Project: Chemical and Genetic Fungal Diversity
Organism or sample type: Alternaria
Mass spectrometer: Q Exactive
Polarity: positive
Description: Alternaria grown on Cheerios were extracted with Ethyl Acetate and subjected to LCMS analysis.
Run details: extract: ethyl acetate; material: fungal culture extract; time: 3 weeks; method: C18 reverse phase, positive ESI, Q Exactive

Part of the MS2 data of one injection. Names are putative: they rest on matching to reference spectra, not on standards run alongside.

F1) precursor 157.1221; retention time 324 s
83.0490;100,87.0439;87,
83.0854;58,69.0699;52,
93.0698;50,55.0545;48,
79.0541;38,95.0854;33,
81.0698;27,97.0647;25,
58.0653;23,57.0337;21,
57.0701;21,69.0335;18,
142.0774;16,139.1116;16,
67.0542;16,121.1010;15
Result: C9H17O2+; most likely C9H16O2 as [M+H]+. No structure assigned. Class: Lactones.
Annotated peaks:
55.0545 C4H7+
57.0337 C3H5O+
57.0701 C4H9+
67.0542 C5H7+
69.0335 C4H5O+
69.0699 C5H9+
79.0541 C6H7+
81.0698 C6H9+
83.0490 C5H7O+
83.0854 C6H11+
87.0439 C4H7O2+
93.0698 C7H9+
95.0854 C7H11+
97.0647 C6H9O+
139.1116 C9H15O+
Candidates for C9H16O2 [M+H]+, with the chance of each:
0.03 Hept-trans-2-en-1-yl acetate, CCCCC=CCOC(C)=O
0.03 hex-2-en-1-yl propanoate, CCCC=CCOC(=O)CC
0.03 Delta-nonalactone, CCCCC1CCCC(=O)O1
0.03 Allyl hexanoate, C=CCOC(=O)CCCCC
0.88 none of these

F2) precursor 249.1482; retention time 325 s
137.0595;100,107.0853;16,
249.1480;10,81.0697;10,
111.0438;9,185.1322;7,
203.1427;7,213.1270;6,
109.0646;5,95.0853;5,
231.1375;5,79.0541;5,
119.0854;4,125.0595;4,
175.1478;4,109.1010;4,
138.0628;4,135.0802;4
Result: Ion formula C15H21O3+; adduct and structure open.
Annotated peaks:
79.0541 C6H7+
81.0697 C6H9+
95.0853 C7H11+
107.0853 C8H11+
109.0646 C7H9O+
111.0438 C6H7O2+
119.0854 C9H11+
125.0595 C7H9O2+
137.0595 C8H9O2+
175.1478 C13H19+
185.1322 C14H17+
203.1427 C14H19O+
213.1270 C15H17O+
231.1375 C15H19O2+
249.1480 C15H21O3+ precursor

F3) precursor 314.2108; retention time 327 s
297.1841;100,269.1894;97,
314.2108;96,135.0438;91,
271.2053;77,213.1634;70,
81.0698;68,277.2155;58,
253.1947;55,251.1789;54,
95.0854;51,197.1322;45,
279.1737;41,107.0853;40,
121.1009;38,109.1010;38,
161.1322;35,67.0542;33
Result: Ion formula C20H28NO2+; adduct and structure open.
Annotated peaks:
67.0542 C5H7+
81.0698 C6H9+
95.0854 C7H11+
107.0853 C8H11+
109.1010 C8H13+
135.0438 C8H7O2+
161.1322 C12H17+
197.1322 C15H17+
213.1634 C16H21+
251.1789 C19H23+
253.1947 C19H25+
269.1894 C19H25O+
271.2053 C19H27O+
279.1737 C20H23O+
297.1841 C20H25O2+
314.2108 C20H28NO2+ precursor

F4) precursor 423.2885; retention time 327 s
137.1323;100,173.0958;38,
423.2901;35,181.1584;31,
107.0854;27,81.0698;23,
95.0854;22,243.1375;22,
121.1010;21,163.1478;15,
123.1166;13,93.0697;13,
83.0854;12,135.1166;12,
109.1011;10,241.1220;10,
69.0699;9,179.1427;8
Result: Best ion formula, uncertain: C28H39O3+.
Annotated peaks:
69.0699 C5H9+
81.0698 C6H9+
83.0854 C6H11+
93.0697 C7H9+
95.0854 C7H11+
107.0854 C8H11+
109.1011 C8H13+
123.1166 C9H15+
135.1166 C10H15+
137.1323 C10H17+
163.1478 C12H19+
173.0958 C12H13O+
179.1427 C12H19O+
181.1584 C12H21O+
241.1220 C16H17O2+
243.1375 C16H19O2+
423.2901 C28H39O3+ precursor

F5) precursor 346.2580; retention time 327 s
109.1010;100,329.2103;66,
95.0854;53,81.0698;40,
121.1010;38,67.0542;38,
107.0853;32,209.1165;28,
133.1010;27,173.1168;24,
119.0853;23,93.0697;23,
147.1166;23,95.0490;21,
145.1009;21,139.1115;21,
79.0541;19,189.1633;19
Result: C18H36NO5+; most likely C18H32O5 as [M+NH4]+. No structure assigned.
Annotated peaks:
67.0542 C5H7+
79.0541 C6H7+
81.0698 C6H9+
93.0697 C7H9+
95.0490 C6H7O+
95.0854 C7H11+
107.0853 C8H11+
109.1010 C8H13+
119.0853 C9H11+
133.1010 C10H13+
139.1115 C9H15O+
145.1009 C11H13+
147.1166 C11H15+
173.1168 C9H17O3+
189.1633 C14H21+

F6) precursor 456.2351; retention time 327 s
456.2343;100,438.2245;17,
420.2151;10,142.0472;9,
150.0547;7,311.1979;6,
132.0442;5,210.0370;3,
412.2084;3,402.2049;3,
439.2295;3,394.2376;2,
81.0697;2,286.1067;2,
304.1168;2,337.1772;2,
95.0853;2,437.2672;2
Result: C24H35NNaO6+; most likely C24H35NO6 as [M+Na]+. No structure assigned.
Annotated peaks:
81.0697 C6H9+
95.0853 C7H11+
132.0442 C8H6NO+
142.0472 C4H9NNaO3+
150.0547 C8H8NO2+
210.0370 C7H9NNaO5+
286.1067 C16H16NO4+
304.1168 C16H18NO5+
311.1979 C19H28NaO2+
337.1772 C20H26NaO3+
412.2084 C22H31NNaO5+
438.2245 C24H33NNaO5+
456.2343 C24H35NNaO6+ precursor

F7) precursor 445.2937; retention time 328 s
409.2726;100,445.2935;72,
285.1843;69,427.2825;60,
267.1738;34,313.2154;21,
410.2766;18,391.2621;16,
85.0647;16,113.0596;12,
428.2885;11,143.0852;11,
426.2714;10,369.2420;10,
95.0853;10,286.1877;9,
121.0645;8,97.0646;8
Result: Ion formula C27H41O5+; adduct and structure open.
Annotated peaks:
85.0647 C5H9O+
95.0853 C7H11+
97.0646 C6H9O+
113.0596 C6H9O2+
121.0645 C8H9O+
143.0852 C11H11+
267.1738 C19H23O+
285.1843 C19H25O2+
313.2154 C21H29O2+
369.2420 C24H33O3+
391.2621 C27H35O2+
409.2726 C27H37O3+
427.2825 C27H39O4+
445.2935 C27H41O5+ precursor

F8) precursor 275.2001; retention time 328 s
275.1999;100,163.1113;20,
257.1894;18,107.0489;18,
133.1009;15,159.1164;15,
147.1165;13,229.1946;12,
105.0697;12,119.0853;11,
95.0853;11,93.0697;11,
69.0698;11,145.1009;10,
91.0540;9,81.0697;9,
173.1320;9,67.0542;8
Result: Ion formula C18H27O2+; adduct and structure open. Class: Fatty Acyls.
Annotated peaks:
67.0542 C5H7+
69.0698 C5H9+
81.0697 C6H9+
91.0540 C7H7+
93.0697 C7H9+
95.0853 C7H11+
105.0697 C8H9+
107.0489 C7H7O+
119.0853 C9H11+
133.1009 C10H13+
145.1009 C11H13+
147.1165 C11H15+
159.1164 C12H15+
163.1113 C11H15O+
173.1320 C13H17+
229.1946 C17H25+
257.1894 C18H25O+
275.1999 C18H27O2+ precursor

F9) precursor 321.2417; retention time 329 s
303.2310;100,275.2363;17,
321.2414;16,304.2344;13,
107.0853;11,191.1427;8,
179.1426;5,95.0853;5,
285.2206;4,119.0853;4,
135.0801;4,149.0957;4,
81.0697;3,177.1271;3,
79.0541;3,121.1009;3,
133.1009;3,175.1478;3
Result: Ion formula C20H33O3+; adduct and structure open.
Annotated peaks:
95.0853 C7H11+
107.0853 C8H11+
119.0853 C9H11+
179.1426 C12H19O+
191.1427 C13H19O+
275.2363 C19H31O+
285.2206 C20H29O+
303.2310 C20H31O2+
321.2414 C20H33O3+ precursor

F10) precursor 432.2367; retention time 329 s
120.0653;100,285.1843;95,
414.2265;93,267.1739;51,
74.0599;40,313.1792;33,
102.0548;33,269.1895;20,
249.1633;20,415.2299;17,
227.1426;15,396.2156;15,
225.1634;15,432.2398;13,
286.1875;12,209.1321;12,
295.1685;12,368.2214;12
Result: C24H34NO6+; most likely C24H33NO6 as [M+H]+. No structure assigned.
Annotated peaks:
74.0599 C3H8NO+
102.0548 C4H8NO2+
120.0653 C4H10NO3+
209.1321 C16H17+
225.1634 C17H21+
227.1426 C16H19O+
249.1633 C19H21+
267.1739 C19H23O+
269.1895 C19H25O+
285.1843 C19H25O2+
295.1685 C20H23O2+
313.1792 C20H25O3+
368.2214 C23H30NO3+
396.2156 C24H30NO4+
414.2265 C24H32NO5+
432.2398 C24H34NO6+ precursor

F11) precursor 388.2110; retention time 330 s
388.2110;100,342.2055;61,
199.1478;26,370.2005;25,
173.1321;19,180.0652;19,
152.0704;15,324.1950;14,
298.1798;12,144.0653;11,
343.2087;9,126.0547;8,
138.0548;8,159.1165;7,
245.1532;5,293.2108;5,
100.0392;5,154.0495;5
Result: C22H30NO5+; most likely C22H29NO5 as [M+H]+. No structure assigned.
Annotated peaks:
100.0392 C4H6NO2+
126.0547 C6H8NO2+
138.0548 C7H8NO2+
144.0653 C6H10NO3+
152.0704 C8H10NO2+
154.0495 C7H8NO3+
159.1165 C12H15+
173.1321 C13H17+
180.0652 C9H10NO3+
199.1478 C15H19+
245.1532 C16H21O2+
298.1798 C19H24NO2+
324.1950 C21H26NO2+
342.2055 C21H28NO3+
370.2005 C22H28NO4+
388.2110 C22H30NO5+ precursor

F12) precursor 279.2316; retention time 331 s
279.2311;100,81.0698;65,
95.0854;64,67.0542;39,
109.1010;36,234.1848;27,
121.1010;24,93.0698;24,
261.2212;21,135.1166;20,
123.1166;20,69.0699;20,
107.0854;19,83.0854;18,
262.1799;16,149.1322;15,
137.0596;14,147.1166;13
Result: Ion formula C18H31O2+; adduct and structure open. Class: Fatty Acyls.
Annotated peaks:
67.0542 C5H7+
69.0699 C5H9+
81.0698 C6H9+
83.0854 C6H11+
93.0698 C7H9+
95.0854 C7H11+
107.0854 C8H11+
109.1010 C8H13+
123.1166 C9H15+
135.1166 C10H15+
137.0596 C8H9O2+
147.1166 C11H15+
149.1322 C11H17+
261.2212 C18H29O+
279.2311 C18H31O2+ precursor

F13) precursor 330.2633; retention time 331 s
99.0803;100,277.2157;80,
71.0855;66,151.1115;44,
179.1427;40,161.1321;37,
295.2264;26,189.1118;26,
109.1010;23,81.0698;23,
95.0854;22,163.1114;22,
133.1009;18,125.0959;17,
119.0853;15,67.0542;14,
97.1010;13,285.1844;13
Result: C18H36NO4+; most likely C18H32O4 as [M+NH4]+. No structure assigned.
Annotated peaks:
67.0542 C5H7+
71.0855 C5H11+
81.0698 C6H9+
95.0854 C7H11+
97.1010 C7H13+
99.0803 C6H11O+
109.1010 C8H13+
119.0853 C9H11+
125.0959 C8H13O+
133.1009 C10H13+
151.1115 C10H15O+
161.1321 C12H17+
163.1114 C11H15O+
179.1427 C12H19O+
189.1118 C9H17O4+
277.2157 C18H29O2+
295.2264 C18H31O3+

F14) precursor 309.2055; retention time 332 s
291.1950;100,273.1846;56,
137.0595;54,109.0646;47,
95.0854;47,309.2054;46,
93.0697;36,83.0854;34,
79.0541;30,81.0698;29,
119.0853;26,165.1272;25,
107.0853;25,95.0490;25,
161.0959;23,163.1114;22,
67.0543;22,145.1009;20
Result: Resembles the [M+H-2H2O]+ spectrum of FA 18:2;O3 (m/z 293.2111); the precursor differs by +O. (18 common, 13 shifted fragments) That gives C18H29O4+. The scaffold is a hypothesis.
Annotated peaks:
67.0543 C5H7+
79.0541 C6H7+
81.0698 C6H9+
83.0854 C6H11+
93.0697 C7H9+
95.0490 C6H7O+
95.0854 C7H11+
107.0853 C8H11+
109.0646 C7H9O+
119.0853 C9H11+
137.0595 C8H9O2+
145.1009 C11H13+
161.0959 C11H13O+
163.1114 C11H15O+
165.1272 C11H17O+
273.1846 C18H25O2+
291.1950 C18H27O3+
309.2054 C18H29O4+ precursor

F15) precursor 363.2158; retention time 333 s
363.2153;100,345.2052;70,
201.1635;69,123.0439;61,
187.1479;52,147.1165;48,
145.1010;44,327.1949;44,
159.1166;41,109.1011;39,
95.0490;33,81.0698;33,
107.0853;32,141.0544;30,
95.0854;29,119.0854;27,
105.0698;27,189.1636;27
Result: C21H31O5+; most likely C21H30O5 as [M+H]+. No structure assigned.
Annotated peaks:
81.0698 C6H9+
95.0490 C6H7O+
95.0854 C7H11+
105.0698 C8H9+
107.0853 C8H11+
109.1011 C8H13+
119.0854 C9H11+
123.0439 C7H7O2+
141.0544 C7H9O3+
145.1010 C11H13+
147.1165 C11H15+
159.1166 C12H15+
187.1479 C14H19+
189.1636 C14H21+
201.1635 C15H21+
327.1949 C21H27O3+
345.2052 C21H29O4+
363.2153 C21H31O5+ precursor

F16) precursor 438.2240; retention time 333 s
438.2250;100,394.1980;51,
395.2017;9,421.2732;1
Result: C24H33NNaO5+; most likely C24H33NO5 as [M+Na]+. No structure assigned.
Annotated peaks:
394.1980 C22H29NNaO4+
438.2250 C24H33NNaO5+ precursor

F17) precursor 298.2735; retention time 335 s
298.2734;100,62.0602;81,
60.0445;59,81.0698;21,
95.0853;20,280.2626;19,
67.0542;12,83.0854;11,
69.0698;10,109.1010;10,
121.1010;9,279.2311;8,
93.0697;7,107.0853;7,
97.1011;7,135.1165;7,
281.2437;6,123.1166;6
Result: [M+H]+ of NAE 16:1, C18H35NO2 (rule-based lipid annotation). Double-bond position and branching are not determined.
Annotated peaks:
60.0445 C2H6NO+
62.0602 C2H8NO+
67.0542 C5H7+
69.0698 C5H9+
81.0698 C6H9+
83.0854 C6H11+
93.0697 C7H9+
95.0853 C7H11+
97.1011 C7H13+
107.0853 C8H11+
109.1010 C8H13+
123.1166 C9H15+
135.1165 C10H15+
280.2626 C18H34NO+
298.2734 C18H36NO2+ precursor

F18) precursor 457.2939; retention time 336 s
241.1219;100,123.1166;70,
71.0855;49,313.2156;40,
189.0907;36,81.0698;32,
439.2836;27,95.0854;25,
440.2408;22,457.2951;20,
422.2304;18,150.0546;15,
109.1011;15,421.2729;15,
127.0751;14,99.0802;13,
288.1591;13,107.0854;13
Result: Ion formula C28H41O5+; adduct and structure open.
Annotated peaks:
71.0855 C5H11+
81.0698 C6H9+
95.0854 C7H11+
99.0802 C6H11O+
107.0854 C8H11+
109.1011 C8H13+
123.1166 C9H15+
127.0751 C7H11O2+
189.0907 C12H13O2+
241.1219 C16H17O2+
313.2156 C21H29O2+
421.2729 C28H37O3+
439.2836 C28H39O4+
457.2951 C28H41O5+ precursor

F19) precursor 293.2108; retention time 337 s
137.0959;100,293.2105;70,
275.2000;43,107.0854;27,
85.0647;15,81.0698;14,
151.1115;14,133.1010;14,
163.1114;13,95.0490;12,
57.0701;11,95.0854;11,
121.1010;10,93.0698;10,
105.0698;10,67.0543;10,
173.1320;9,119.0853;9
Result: Ion formula C18H29O3+; adduct and structure open.
Annotated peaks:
57.0701 C4H9+
67.0543 C5H7+
81.0698 C6H9+
85.0647 C5H9O+
93.0698 C7H9+
95.0490 C6H7O+
95.0854 C7H11+
105.0698 C8H9+
107.0854 C8H11+
119.0853 C9H11+
133.1010 C10H13+
137.0959 C9H13O+
151.1115 C10H15O+
163.1114 C11H15O+
173.1320 C13H17+
275.2000 C18H27O2+
293.2105 C18H29O3+ precursor

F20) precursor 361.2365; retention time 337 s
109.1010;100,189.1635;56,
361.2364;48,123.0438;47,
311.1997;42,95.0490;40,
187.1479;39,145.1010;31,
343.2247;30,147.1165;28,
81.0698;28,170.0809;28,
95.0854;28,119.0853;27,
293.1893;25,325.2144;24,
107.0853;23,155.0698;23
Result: Ion formula C22H33O4+; adduct and structure open. Class: Prenol lipids.
Annotated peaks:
81.0698 C6H9+
95.0490 C6H7O+
95.0854 C7H11+
107.0853 C8H11+
109.1010 C8H13+
119.0853 C9H11+
123.0438 C7H7O2+
145.1010 C11H13+
147.1165 C11H15+
155.0698 C8H11O3+
187.1479 C14H19+
189.1635 C14H21+
293.1893 C21H25O+
311.1997 C21H27O2+
361.2364 C22H33O4+ precursor

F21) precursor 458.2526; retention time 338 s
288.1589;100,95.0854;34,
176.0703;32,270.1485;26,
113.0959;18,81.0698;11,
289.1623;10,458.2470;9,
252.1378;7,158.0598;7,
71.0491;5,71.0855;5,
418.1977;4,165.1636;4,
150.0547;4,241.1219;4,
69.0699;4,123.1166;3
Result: Ion formula C26H36NO6+; adduct and structure open.
Annotated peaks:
71.0491 C4H7O+
71.0855 C5H11+
81.0698 C6H9+
95.0854 C7H11+
113.0959 C7H13O+
158.0598 C10H8NO+
165.1636 C12H21+
176.0703 C10H10NO2+
252.1378 C17H18NO+
270.1485 C17H20NO2+
288.1589 C17H22NO3+

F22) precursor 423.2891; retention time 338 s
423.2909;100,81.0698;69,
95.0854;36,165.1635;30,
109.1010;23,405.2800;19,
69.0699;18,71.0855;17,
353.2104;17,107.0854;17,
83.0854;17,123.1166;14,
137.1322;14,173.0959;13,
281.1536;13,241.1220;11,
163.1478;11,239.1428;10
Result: Best ion formula, uncertain: C28H39O3+.
Annotated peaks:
69.0699 C5H9+
71.0855 C5H11+
81.0698 C6H9+
83.0854 C6H11+
95.0854 C7H11+
107.0854 C8H11+
109.1010 C8H13+
123.1166 C9H15+
137.1322 C10H17+
163.1478 C12H19+
165.1635 C12H21+
173.0959 C12H13O+
239.1428 C17H19O+
241.1220 C16H17O2+
281.1536 C19H21O2+
353.2104 C23H29O3+
423.2909 C28H39O3+ precursor

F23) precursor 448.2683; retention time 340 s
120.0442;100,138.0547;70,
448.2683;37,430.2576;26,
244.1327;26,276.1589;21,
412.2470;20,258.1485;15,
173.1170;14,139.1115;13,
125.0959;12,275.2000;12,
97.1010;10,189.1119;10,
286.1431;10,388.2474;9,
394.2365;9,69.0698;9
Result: Ion formula C25H38NO6+; adduct and structure open.
Annotated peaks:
69.0698 C5H9+
97.1010 C7H13+
120.0442 C7H6NO+
125.0959 C8H13O+
138.0547 C7H8NO2+
139.1115 C9H15O+
173.1170 C9H17O3+
189.1119 C9H17O4+
244.1327 C15H18NO2+
258.1485 C16H20NO2+
275.2000 C18H27O2+
276.1589 C16H22NO3+
286.1431 C17H20NO3+
388.2474 C23H34NO4+
394.2365 C25H32NO3+
412.2470 C25H34NO4+
430.2576 C25H36NO5+
448.2683 C25H38NO6+ precursor

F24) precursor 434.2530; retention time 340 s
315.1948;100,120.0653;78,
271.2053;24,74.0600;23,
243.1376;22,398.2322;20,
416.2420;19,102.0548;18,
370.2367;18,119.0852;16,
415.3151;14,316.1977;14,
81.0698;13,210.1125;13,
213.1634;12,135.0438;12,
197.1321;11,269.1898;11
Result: C24H36NO6+; most likely C24H35NO6 as [M+H]+. No structure assigned.
Annotated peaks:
74.0600 C3H8NO+
81.0698 C6H9+
102.0548 C4H8NO2+
119.0852 C9H11+
120.0653 C4H10NO3+
135.0438 C8H7O2+
197.1321 C15H17+
210.1125 C11H16NO3+
213.1634 C16H21+
243.1376 C16H19O2+
269.1898 C19H25O+
271.2053 C19H27O+
315.1948 C20H27O3+
370.2367 C23H32NO3+
398.2322 C24H32NO4+
416.2420 C24H34NO5+

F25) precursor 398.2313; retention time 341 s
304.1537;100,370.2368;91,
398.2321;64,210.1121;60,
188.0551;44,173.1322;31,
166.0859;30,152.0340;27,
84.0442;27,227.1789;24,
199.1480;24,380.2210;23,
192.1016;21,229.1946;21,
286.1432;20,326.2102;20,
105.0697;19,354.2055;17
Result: Ion formula C24H32NO4+; adduct and structure open.
Annotated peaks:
84.0442 C4H6NO+
105.0697 C8H9+
152.0340 C7H6NO3+
166.0859 C9H12NO2+
173.1322 C13H17+
192.1016 C11H14NO2+
199.1480 C15H19+
210.1121 C11H16NO3+
227.1789 C17H23+
229.1946 C17H25+
286.1432 C17H20NO3+
304.1537 C17H22NO4+
326.2102 C21H28NO2+
354.2055 C22H28NO3+
370.2368 C23H32NO3+
380.2210 C24H30NO3+
398.2321 C24H32NO4+ precursor

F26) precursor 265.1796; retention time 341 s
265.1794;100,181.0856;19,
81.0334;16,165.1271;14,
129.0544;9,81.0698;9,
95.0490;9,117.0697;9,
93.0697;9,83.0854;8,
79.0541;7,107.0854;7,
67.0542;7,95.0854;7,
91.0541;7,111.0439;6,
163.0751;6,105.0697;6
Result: Ion formula C16H25O3+; adduct and structure open.
Annotated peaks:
67.0542 C5H7+
79.0541 C6H7+
81.0334 C5H5O+
81.0698 C6H9+
83.0854 C6H11+
91.0541 C7H7+
93.0697 C7H9+
95.0490 C6H7O+
95.0854 C7H11+
105.0697 C8H9+
107.0854 C8H11+
111.0439 C6H7O2+
117.0697 C9H9+
129.0544 C6H9O3+
163.0751 C10H11O2+
165.1271 C11H17O+
181.0856 C10H13O3+
265.1794 C16H25O3+ precursor

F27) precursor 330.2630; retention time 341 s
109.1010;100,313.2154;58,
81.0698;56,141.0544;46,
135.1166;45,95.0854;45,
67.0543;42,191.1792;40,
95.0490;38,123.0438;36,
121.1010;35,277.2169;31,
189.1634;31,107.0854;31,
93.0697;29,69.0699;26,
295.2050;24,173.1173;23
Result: C18H36NO4+; most likely C18H32O4 as [M+NH4]+. No structure assigned.
Annotated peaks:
67.0543 C5H7+
69.0699 C5H9+
81.0698 C6H9+
93.0697 C7H9+
95.0490 C6H7O+
95.0854 C7H11+
107.0854 C8H11+
109.1010 C8H13+
123.0438 C7H7O2+
135.1166 C10H15+
141.0544 C7H9O3+
173.1173 C9H17O3+

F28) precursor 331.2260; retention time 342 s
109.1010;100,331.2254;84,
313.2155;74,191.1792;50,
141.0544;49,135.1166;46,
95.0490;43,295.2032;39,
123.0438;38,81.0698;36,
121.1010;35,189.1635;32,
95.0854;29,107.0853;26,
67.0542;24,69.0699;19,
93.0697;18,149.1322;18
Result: Ion formula C21H31O3+; adduct and structure open. Class: Prenol lipids.
Annotated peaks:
67.0542 C5H7+
69.0699 C5H9+
81.0698 C6H9+
93.0697 C7H9+
95.0490 C6H7O+
95.0854 C7H11+
107.0853 C8H11+
109.1010 C8H13+
123.0438 C7H7O2+
135.1166 C10H15+
141.0544 C7H9O3+
149.1322 C11H17+
189.1635 C14H21+
191.1792 C14H23+
313.2155 C21H29O2+
331.2254 C21H31O3+ precursor

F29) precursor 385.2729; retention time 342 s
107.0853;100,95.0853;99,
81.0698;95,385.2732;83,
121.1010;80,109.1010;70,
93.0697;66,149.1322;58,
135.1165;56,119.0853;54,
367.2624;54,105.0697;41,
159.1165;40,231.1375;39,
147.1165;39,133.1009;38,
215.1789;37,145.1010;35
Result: Putatively terpestacin (C25H38O4, [M+H-H2O]+): C1(C)=CCC2(C)C(=O)C(O)=C(C(C)CO)C2CC=C(C)C(O)CCC(C)=CCC1. Class: Organic oxygen compounds > Organooxygen compounds.
Annotated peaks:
81.0698 C6H9+
93.0697 C7H9+
95.0853 C7H11+
105.0697 C8H9+
107.0853 C8H11+
109.1010 C8H13+
119.0853 C9H11+
133.1009 C10H13+
135.1165 C10H15+
145.1010 C11H13+
147.1165 C11H15+
149.1322 C11H17+
159.1165 C12H15+
215.1789 C16H23+
231.1375 C15H19O2+
367.2624 C25H35O2+
385.2732 C25H37O3+ precursor
